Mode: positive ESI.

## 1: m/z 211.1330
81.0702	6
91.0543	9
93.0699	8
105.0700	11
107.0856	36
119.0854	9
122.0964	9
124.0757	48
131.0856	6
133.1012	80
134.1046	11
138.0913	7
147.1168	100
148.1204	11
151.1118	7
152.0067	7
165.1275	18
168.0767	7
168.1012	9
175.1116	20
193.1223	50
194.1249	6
Composition C12H19O3+; not identified further. Eluted at 130 s.

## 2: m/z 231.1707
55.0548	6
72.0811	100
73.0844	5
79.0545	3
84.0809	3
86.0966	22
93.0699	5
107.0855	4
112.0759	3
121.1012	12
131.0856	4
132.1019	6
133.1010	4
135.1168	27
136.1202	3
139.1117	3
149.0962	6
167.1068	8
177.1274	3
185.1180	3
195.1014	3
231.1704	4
C11H23N2O3+; most likely C11H22N2O3 as [M+H]+. No structure assigned. Eluted at 131 s.

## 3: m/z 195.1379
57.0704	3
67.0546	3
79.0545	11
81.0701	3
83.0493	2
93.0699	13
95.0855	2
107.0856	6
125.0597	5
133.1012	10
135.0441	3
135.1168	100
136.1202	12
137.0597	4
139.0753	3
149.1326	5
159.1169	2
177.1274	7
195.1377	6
Fragments: 177.1274 C12H17O+, 135.1168 C10H15+, 93.0699 C7H9+, 79.0545 C6H7+. Composition C12H19O2+; not identified further. Eluted at 133 s.

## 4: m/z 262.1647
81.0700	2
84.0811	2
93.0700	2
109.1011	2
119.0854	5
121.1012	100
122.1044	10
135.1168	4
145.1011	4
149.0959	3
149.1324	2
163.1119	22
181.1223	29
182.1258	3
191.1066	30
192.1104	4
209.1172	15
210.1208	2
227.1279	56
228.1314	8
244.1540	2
Main product ions: 227.1279 C12H19O4+, 209.1172 C12H17O3+, 191.1066 C12H15O2+, 181.1223 C11H17O2+, 163.1119 C11H15O+, 119.0854 C9H11+. Composition C12H24NO5+; not identified further. Eluted at 133 s.

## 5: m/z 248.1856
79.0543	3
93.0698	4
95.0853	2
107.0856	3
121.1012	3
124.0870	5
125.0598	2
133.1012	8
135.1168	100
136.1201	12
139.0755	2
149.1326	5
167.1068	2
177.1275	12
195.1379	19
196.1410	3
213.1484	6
Fragments: 195.1379 C12H19O2+, 135.1168 C10H15+. C12H26NO4+; most likely C12H22O4 as [M+NH4]+. No structure assigned. Eluted at 133 s.

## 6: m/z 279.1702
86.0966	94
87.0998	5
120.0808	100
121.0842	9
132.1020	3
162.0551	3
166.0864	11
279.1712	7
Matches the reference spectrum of H-Leu-Phe-OH. Formula C15H22N2O3, ion [M+H]+, structure C(=O)(O)C(Cc1ccccc1)NC(=O)C(N)CC(C)C. Ambiguous: H-Phe-Leu-OH (CC(C)CC(NC(=O)C(N)Cc1ccccc1)C(=O)O) fits too. Eluted at 134 s.

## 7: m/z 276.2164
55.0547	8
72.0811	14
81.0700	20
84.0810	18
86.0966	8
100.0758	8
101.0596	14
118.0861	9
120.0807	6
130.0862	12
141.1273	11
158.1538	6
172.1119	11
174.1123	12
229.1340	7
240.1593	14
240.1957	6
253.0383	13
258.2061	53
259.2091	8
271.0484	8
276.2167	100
Best ion formula, uncertain: C14H30NO4+. Eluted at 134 s.
Ranked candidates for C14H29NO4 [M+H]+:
- CCOCCCCCCN1CC(O)C(O)C(O)C1C (0.05)
- 2-(hydroxymethyl)-2-octylpiperidine-3,4,5-triol, CCCCCCCCC1(CO)NCC(O)C(O)C1O (0.04)
- CCCCCCCCC(O)C1NC(CO)C(O)C1O (0.03)
- other (0.88)

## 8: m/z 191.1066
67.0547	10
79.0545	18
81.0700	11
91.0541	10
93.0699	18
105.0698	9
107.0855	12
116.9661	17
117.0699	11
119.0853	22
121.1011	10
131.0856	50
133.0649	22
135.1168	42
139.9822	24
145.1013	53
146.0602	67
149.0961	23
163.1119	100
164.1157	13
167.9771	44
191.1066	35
Composition C12H15O2+; not identified further. Eluted at 134 s.

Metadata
Sample origin: Mus musculus
MS platform: Q Exactive
Preparation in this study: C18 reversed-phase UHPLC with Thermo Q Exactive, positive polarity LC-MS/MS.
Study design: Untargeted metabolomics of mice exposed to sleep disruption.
Strain: C57BL/6N
Treatment: sleep disruption (group not specified)
Method: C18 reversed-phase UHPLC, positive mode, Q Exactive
Study: ONR MouseStudy
Repository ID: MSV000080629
